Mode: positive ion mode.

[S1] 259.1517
strong (>30%): 165.0886 [C6H9N6+] 195.0992 [C7H11N6O+]
medium (5-30%): 151.0729 227.1256 [C8H15N6O2+] 163.0729 [C6H7N6+]
weak (<5%): 197.1145
What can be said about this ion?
C9H19N6O3+; most likely C9H18N6O3 as [M+H]+. No structure assigned. RT = 0.7 min.
Structure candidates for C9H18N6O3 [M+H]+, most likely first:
- COCNc1nc(NCOC)nc(NCOC)n1 (45%)
- COCNc1nc(N)nc(N(COC)COC)n1 (24%)
- other (31%)

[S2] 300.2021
strong (>30%): 89.0599 [C4H9O2+ (piece *CCOCCO)] 133.0862 [C6H13O3+ (piece *CCOCCOCCO)] 283.1756 [C12H27O7+]
medium (5-30%): 177.1125
weak (<5%): 239.1496 195.1239 283.2060 107.0708 221.1379 95.9075 87.0445 113.8803 53.0654
Which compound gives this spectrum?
C12H26O7, seen as [M+NH4]+; assigned to Hexaethylene glycol, OCCOCCOCCOCCOCCOCCO. RT = 0.9 min.
Structure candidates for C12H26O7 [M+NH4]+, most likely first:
- Hexaethylene glycol, OCCOCCOCCOCCOCCOCCO (95%)
- other (5%)

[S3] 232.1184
strong (>30%): 130.0501 [C5H8NO3+] 148.0607 [C5H10NO4+] 57.0704 [C4H9+] 84.0446 [C4H6NO+]
medium (5-30%): 102.0551 [C4H8NO2+] 85.0651 [C5H9O+] 232.1177 [precursor]
weak (<5%): 100.0760 [C5H10NO+] 168.0494 214.1079 186.0586 186.1124 116.0532 170.1501
Best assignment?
C10H18NO5+; most likely C10H17NO5 as [M+H]+. No structure assigned. RT = 0.9 min.
Structure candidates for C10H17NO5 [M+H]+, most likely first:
- CC(C)CC(=O)NC(CCC(=O)O)C(=O)O (17%)
- 2-(2-methylbutanoylamino)pentanedioic acid, CCC(C)C(=O)NC(CCC(=O)O)C(=O)O (10%)
- other (73%)

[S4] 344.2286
strong (>30%): 89.0599 [C4H9O2+ (piece *CCOCCO)] 133.0861 [C6H13O3+ (piece *CCOCCOCCO)] 327.2020 [C14H31O8+]
medium (5-30%): 177.1122 [C8H17O4+ (piece *CCOCCOCCOCCO)]
weak (<5%): 87.0443 283.1755 221.1373 239.1506 248.2352 321.1514 256.0980 134.1010 50.0287
What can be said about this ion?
C14H30O8, seen as [M+NH4]+; assigned to heptaethylene glycol, OCCOCCOCCOCCOCCOCCOCCO. RT = 1.1 min.
Structure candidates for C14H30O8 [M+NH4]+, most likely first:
- heptaethylene glycol, OCCOCCOCCOCCOCCOCCOCCO (96%)
- other (4%)

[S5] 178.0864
strong (>30%): 160.0760 [C10H10NO+]
medium (5-30%): 132.0810 [C9H10N+] 178.0865 [precursor] 132.0446 [C8H6NO+]
weak (<5%): 118.0653 142.0654
Which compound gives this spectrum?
C10H12NO2+; most likely C10H11NO2 as [M+H]+. No structure assigned. RT = 1.8 min.
Structure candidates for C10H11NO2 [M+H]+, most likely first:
- 3-(2-hydroxyethyl)-1,3-dihydroindol-2-one, O=C1Nc2ccccc2C1CCO (9%)
- 3-hydroxy-1,3,4,5-tetrahydro-1-benzazepin-2-one, O=C1Nc2ccccc2CCC1O (8%)
- 3a-Hydroxyfuroindoline, OC12CCOC1Nc1ccccc12 (4%)
- CC1c2ccccc2NC(=O)C1O (in silico) (3%)
- other (76%)

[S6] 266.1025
strong (>30%): 130.0501 [C5H8NO3+] 148.0606 [C5H10NO4+ (piece *NC(CCC(=O)O)C(=O)O)] 91.0544 [C7H7+ benzyl/tropylium]
medium (5-30%): 84.0446 [C4H6NO+] 102.0551 [C4H8NO2+]
weak (<5%): 266.1029 [precursor] 220.0975 [C12H14NO3+] 248.0932 225.0428
Best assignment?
[M+H]+ of N-Phenylacetylglutamic acid (C13H15NO5); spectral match. O=C(O)CCC(NC(=O)Cc1ccccc1)C(=O)O. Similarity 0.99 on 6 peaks. RT = 2.4 min

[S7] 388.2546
strong (>30%): 89.0599 [C4H9O2+ (piece *CCOCCO)] 133.0862 [C6H13O3+ (piece *CCOCCOCCO)]
medium (5-30%): 371.2281 [C16H35O9+] 177.1128 [C8H17O4+ (piece *CCOCCOCCOCCO)]
weak (<5%): 87.0444 327.2022 283.1773 131.0705 221.1375 123.9374 239.1505 170.8508 67.9155
Which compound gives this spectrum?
C16H34O9, seen as [M+NH4]+; assigned to Octaethylene glycol, OCCOCCOCCOCCOCCOCCOCCOCCO. Likely class: Organooxygen compounds. RT = 2.8 min.
Structure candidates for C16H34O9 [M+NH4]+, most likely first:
- Octaethylene glycol, OCCOCCOCCOCCOCCOCCOCCOCCO (91%)
- other (9%)

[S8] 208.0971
strong (>30%): 120.0810 [C8H10N+ phenylalanine immonium]
medium (5-30%): 166.0865 [C9H12NO2+] 84.9599 162.0916 [C10H12NO+] 148.0759 125.9865
weak (<5%): 143.9971 102.9704 184.9695 131.0494 [C9H7O+] 130.0651 149.0594 [C9H9O2+ (piece *C(Cc1ccccc1)C(=O)O)]
Best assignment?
Level 2: N-acetylphenylalanine | C11H13NO3 | [M+H]+ | CC(=O)NC(Cc1ccccc1)C(=O)O A positional isomer or stereoisomer could give the same spectrum. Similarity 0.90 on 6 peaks. RT = 2.9 min

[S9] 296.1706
strong (>30%): 127.0391 [C6H7O3+] 85.0286 [C4H5O2+] 205.0712 109.0286 [C6H5O2+] 187.0603
medium (5-30%): 81.0337 [C5H5O+] 69.0338 [C4H5O+] 97.0285 [C5H5O2+] 145.0497 [C6H9O4+] 99.0444 [C5H7O2+] 61.0290 [C2H5O2+] 169.0498 103.0396 [C4H7O3+]
weak (<5%): 108.0445
Which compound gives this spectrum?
C12H26NO7+; most likely C12H22O7 as [M+NH4]+. No structure assigned. RT = 3.3 min.
Structure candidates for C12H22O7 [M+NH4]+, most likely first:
- CCCCOC1OC(COC(C)=O)C(O)C(O)C1O (in silico) (12%)
- other (88%)

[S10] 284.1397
strong (>30%): 130.0654 [C9H8N+ indolylmethyl (quinolinium)]
medium (5-30%): 284.1399 [precursor] 170.0603 [C11H8NO+] 132.0811 [C9H10N+ (piece *Cc1c[nH]c2ccccc12)]
weak (<5%): 70.0655 [C4H8N+ pyrrolinium (proline/pyrrolidine immonium)] 159.0918 [C10H11N2+ tryptophan immonium] 125.0713 [C6H9N2O+] 153.0661 [C7H9N2O2+ (piece *C1NC(=O)C2CCCN2C1=O)] 115.0868 [C5H11N2O+] 118.0653
Annotation?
cyclo(L-Trp-L-Pro), C16H17N3O2, [M+H]+, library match (level 2). SMILES c1[nH]c2ccccc2c1CC1NC(=O)C2CCCN2C1=O. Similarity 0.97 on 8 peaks. RT = 3.9 min

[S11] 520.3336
strong (>30%): 89.0599 [C4H9O2+ (piece *CCOCCO)] 133.0863 [C6H13O3+ (piece *CCOCCOCCO)]
medium (5-30%): 177.1122 [C8H17O4+ (piece *CCOCCOCCOCCO)] 87.0443 [C4H7O2+]
weak (<5%): 131.0708 [C6H11O3+] 503.3076 [C22H47O12+] 464.5345 118.1299
What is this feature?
Neutral formula C22H46O12 ([M+NH4]+); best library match undecaethylene glycol, SMILES OCCOCCOCCOCCOCCOCCOCCOCCOCCOCCOCCO. Stereochemistry is not determined. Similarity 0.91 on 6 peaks. RT = 3.9 min

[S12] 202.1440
strong (>30%): 86.0967 [C5H12N+] 132.1022 [C6H14NO2+]
medium (5-30%): 71.0496 [C4H7O+] 156.1386 [C9H18NO+]
Annotation?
C10H20NO3+; most likely C10H19NO3 as [M+H]+. No structure assigned. RT = 4.4 min

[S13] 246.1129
strong (>30%): 228.1023 [C14H14NO2+] 121.0650 [C8H9O+] 200.1072 [C13H14NO+]
medium (5-30%): 188.1076 [C12H14NO+] 133.0651 [C9H9O+] 80.0497 [C5H6N+] 246.1124 [precursor] 107.0493 [C7H7O+]
weak (<5%): 218.1175 94.0653 176.9720 169.0858 93.0704 105.0701
Annotation?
Ion formula C14H16NO3+; adduct and structure open. RT = 4.6 min

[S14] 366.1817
strong (>30%): 321.1240 [C19H17N2O3+] 259.1236 [C18H15N2+] 303.1135 [C19H15N2O2+] 275.1180 [C18H15N2O+]
medium (5-30%): 244.1003 [C17H12N2+•] 261.1027 [C17H13N2O+] 237.1028 [C15H13N2O+] 130.0650 [C9H8N+]
weak (<5%): 292.7917 165.0912 [C10H13O2+] 189.8213 161.1944 55.0216
What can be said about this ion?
Best ion formula, uncertain: C21H24N3O3+. RT = 4.7 min

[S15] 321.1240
strong (>30%): 259.1233 [C18H15N2+] 275.1184 [C18H15N2O+] 303.1136 [C19H15N2O2+] 261.1025 [C17H13N2O+] 321.1248 [precursor] 244.1001 [C17H12N2+•]
medium (5-30%): 146.0605 [C9H8NO+] 120.0445 [C7H6NO+] 158.0597 [C10H8NO+] 237.1034 [C15H13N2O+] 182.0610 [C12H8NO+] 132.0449 [C8H6NO+] 285.1033 [C19H13N2O+] 130.0658 [C9H8N+]
Best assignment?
Ion formula C19H17N2O3+; adduct and structure open. RT = 4.8 min

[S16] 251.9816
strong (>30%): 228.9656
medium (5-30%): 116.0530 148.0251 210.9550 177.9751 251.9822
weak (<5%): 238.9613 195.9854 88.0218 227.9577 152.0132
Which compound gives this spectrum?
No annotation. RT = 5.4 min

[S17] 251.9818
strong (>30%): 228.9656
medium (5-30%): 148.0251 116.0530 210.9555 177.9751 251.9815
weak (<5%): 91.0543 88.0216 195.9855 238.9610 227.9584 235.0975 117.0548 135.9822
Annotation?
Unassigned. RT = 5.6 min

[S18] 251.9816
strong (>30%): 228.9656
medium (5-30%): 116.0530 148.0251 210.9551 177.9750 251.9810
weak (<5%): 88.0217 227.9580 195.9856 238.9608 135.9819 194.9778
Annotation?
Unknown. RT = 5.8 min

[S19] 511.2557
strong (>30%): 255.1132 [C15H15N2O2+] 227.1184 [C14H15N2O+] 283.1081 [C16H15N2O3+]
medium (5-30%): 229.1552 [C11H21N2O3+] 70.0656 [C4H8N+] 130.0654 [C9H8N+]
weak (<5%): 380.1617 476.5370 252.0984 100.9347 352.0648 454.2107 79.0910 64.9995
Best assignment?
C27H35N4O6+; most likely C27H34N4O6 as [M+H]+. No structure assigned. RT = 6.2 min

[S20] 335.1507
strong (>30%): 229.0724 [C11H9N4O2+] 335.1511 [precursor] 244.0959 [C12H12N4O2+•] 243.0883 [C12H11N4O2+]
weak (<5%): 100.0758 91.0547 317.1415 318.9873 222.1288
Which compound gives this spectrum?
C19H19N4O2+; most likely C19H18N4O2 as [M+H]+. No structure assigned. RT = 6.3 min.
Structure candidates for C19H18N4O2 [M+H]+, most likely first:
- N-benzyl-7,8-dimethoxy-5H-pyrimido[5,4-b]indol-4-amine, COc1cc2[nH]c3c(NCc4ccccc4)ncnc3c2cc1OC (17%)
- COc1cc(C2=NCC(C#N)=C(N)N2)ccc1OCc1ccccc1 (6%)
- COc1ccc2c(c1)CNc1c(NCc3ccccc3)ncnc1O2 (3%)
- other (74%)

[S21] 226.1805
strong (>30%): 226.1806 [precursor] 180.1750 [C12H22N+]
medium (5-30%): 163.1485 [C12H19+] 208.1702 [C13H22NO+] 161.9701 81.0702 [C6H9+] 83.0858 [C6H11+] 95.0858 [C7H11+] 107.0859 [C8H11+] 97.1014 [C7H13+] 121.1013 [C9H13+] 114.9562 143.9591 143.9972
What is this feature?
Ion formula C13H24NO2+; adduct and structure open. RT = 6.5 min

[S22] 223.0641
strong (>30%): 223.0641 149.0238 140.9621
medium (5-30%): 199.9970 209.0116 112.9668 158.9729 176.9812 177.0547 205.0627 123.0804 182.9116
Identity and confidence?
Not annotated. RT = 6.8 min

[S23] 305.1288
strong (>30%): 287.1185 [C19H15N2O+] 305.1286 [precursor]
medium (5-30%): 272.0951 [C18H12N2O+•] 269.1078 [C19H13N2+] 172.0758 [C11H10NO+] 259.1227 [C18H15N2+]
weak (<5%): 285.1038 154.0656 155.0734 130.0656 170.0606 144.0809 263.9013 270.0914
Which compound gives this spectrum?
C19H17N2O2+; most likely C19H16N2O2 as [M+H]+. No structure assigned. RT = 6.9 min.
Structure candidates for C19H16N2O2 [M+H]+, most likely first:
- 3-[3-hydroxy-1-(1H-indol-3-yl)propylidene]-1H-indol-2-one, O=C1Nc2ccccc2C1=C(CCO)c1c[nH]c2ccccc12 (9%)
- CC1(O)C(=Cc2c[nH]c3ccccc23)C(=O)Nc2ccccc21 (9%)
- other (82%)

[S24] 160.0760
strong (>30%): 160.0760 [precursor]
medium (5-30%): 132.0810 [C9H10N+] 132.0446 [C8H6NO+]
weak (<5%): 142.0652 [C10H8N+] 118.0652 [C8H8N+] 115.0546 [C9H7+] 72.0812 114.0913 113.9641 117.0566 124.0434
Annotation?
Ion formula C10H10NO+; adduct and structure open. RT = 7.7 min

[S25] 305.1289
strong (>30%): 287.1184 [C19H15N2O+] 305.1289 [precursor]
medium (5-30%): 272.0949 [C18H12N2O+•] 269.1075 [C19H13N2+] 172.0759 [C11H10NO+] 259.1238 [C18H15N2+]
weak (<5%): 155.0736 285.1028 274.1050 130.0654 170.0604 270.0906 154.0646 286.1081
Identity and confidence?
C19H17N2O2+; most likely C19H16N2O2 as [M+H]+. No structure assigned. RT = 8.0 min.
Structure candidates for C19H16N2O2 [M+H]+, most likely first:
- 3-[3-hydroxy-1-(1H-indol-3-yl)propylidene]-1H-indol-2-one, O=C1Nc2ccccc2C1=C(CCO)c1c[nH]c2ccccc12 (9%)
- CC1(O)C(=Cc2c[nH]c3ccccc23)C(=O)Nc2ccccc21 (9%)
- other (82%)

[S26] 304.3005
strong (>30%): 304.3006 [precursor] 91.0544 [C7H7+]
medium (5-30%): 212.2375 [C14H30N+] 58.0657 [C3H8N+]
weak (<5%): 111.1170 [C8H15+] 263.9059 208.8831 263.1604 280.8711 107.0492 262.9220 97.0655
Identity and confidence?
Benzododecinium, CCCCCCCCCCCC[N+](C)(C)Cc1ccccc1 or a close isomer (C21H38N, [M]+). Likely class: Benzene and substituted derivatives. RT = 8.5 min.
Structure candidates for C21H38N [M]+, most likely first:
- Benzododecinium, CCCCCCCCCCCC[N+](C)(C)Cc1ccccc1 (96%)
- other (4%)

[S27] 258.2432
strong (>30%): 76.0761 [C3H10NO+]
medium (5-30%): 258.2434 [precursor] 58.0657 [C3H8N+] 240.2325 [C15H30NO+] 241.2166 [C15H29O2+]
weak (<5%): 57.0705 [C4H9+] 95.0858 [C7H11+] 71.0859 [C5H11+] 109.1013 [C8H13+] 85.1013 [C6H13+] 183.1744 [C12H23O+] 81.0701 [C6H9+] 67.0546 [C5H7+] 83.0857 [C6H11+]
Identity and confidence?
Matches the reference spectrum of Lauric isopropanolamide. Formula C15H31NO2, ion [M+H]+, structure CCCCCCCCCCCC(=O)NCC(C)O. Chain, branch and double-bond positions are not determined. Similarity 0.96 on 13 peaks. RT = 8.9 min

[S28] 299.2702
strong (>30%): 99.0919 [C5H11N2+] 100.0759 [C5H10NO+] 240.2327 [C15H30NO+]
medium (5-30%): 117.1025 [C5H13N2O+] 271.2751 [C16H35N2O+] 268.2642 76.0764 [C3H10NO+]
weak (<5%): 254.2495 109.1016 281.2600 86.0605 258.2444 72.0813 72.0449
What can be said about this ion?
C17H35N2O2+; most likely C17H34N2O2 as [M+H]+. No structure assigned. RT = 9.0 min.
Structure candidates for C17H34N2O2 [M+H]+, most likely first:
- CCCCCCCCCCCC(=O)NCCCN(C)C=O (in silico) (8%)
- CCCCCCCCCCCC(=O)NCCCCNC=O (in silico) (3%)
- other (89%)

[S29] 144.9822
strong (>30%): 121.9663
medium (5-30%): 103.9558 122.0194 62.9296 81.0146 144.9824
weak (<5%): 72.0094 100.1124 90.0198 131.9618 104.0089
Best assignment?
Unassigned. RT = 9.4 min

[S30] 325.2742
strong (>30%): 325.2746 [precursor] 69.0703 [C5H9+]
medium (5-30%): 81.0701 [C6H9+] 83.0859 [C6H11+] 95.0858 [C7H11+] 55.0548 [C4H7+] 97.1013 [C7H13+] 57.0704 [C4H9+] 135.1170 [C10H15+] 57.0342 [C3H5O+] 93.0701 [C7H9+] 67.0549 [C5H7+] 121.1013 [C9H13+] 109.1012 [C8H13+]
Identity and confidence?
Ion formula C20H37O3+; adduct and structure open. RT = 9.4 min

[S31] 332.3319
strong (>30%): 332.3318 [precursor] 91.0545 [C7H7+]
medium (5-30%): 240.2688 [C16H34N+] 58.0657 [C3H8N+]
weak (<5%): 119.0851 [C9H11+] 197.1904 63.0244
Identity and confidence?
Ion formula C23H42N+; adduct and structure open. Likely class: Benzene and substituted derivatives. RT = 9.4 min

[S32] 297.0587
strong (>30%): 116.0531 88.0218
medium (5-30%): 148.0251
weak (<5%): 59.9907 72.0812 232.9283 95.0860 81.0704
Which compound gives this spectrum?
[M+H]+, C10H20N2S4, CCN(CC)C(=S)SSC(=S)N(CC)CC, Disulfiram [level 2]. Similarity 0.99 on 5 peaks. RT = 9.7 min

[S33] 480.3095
strong (>30%): 339.2902 [C21H39O3+]
medium (5-30%): 62.0608 [C2H8NO+] 95.0861 [C7H11+] 81.0705 [C6H9+] 109.1016 [C8H13+] 308.2955 [C20H38NO+] 121.1017 [C9H13+] 69.0704 [C5H9+] 350.3039 67.0549 [C5H7+] 83.0861 [C6H11+] 55.0549 [C4H7+]
weak (<5%): 97.1015 [C7H13+] 93.0703 [C7H9+]
Best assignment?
lysophosphatidylethanolamine; LPE 18:1; C23H46NO7P; [M+H]+. RT = 9.9 min

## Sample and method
Source given for the study: AH 48
Acquired on: Q Exactive
Study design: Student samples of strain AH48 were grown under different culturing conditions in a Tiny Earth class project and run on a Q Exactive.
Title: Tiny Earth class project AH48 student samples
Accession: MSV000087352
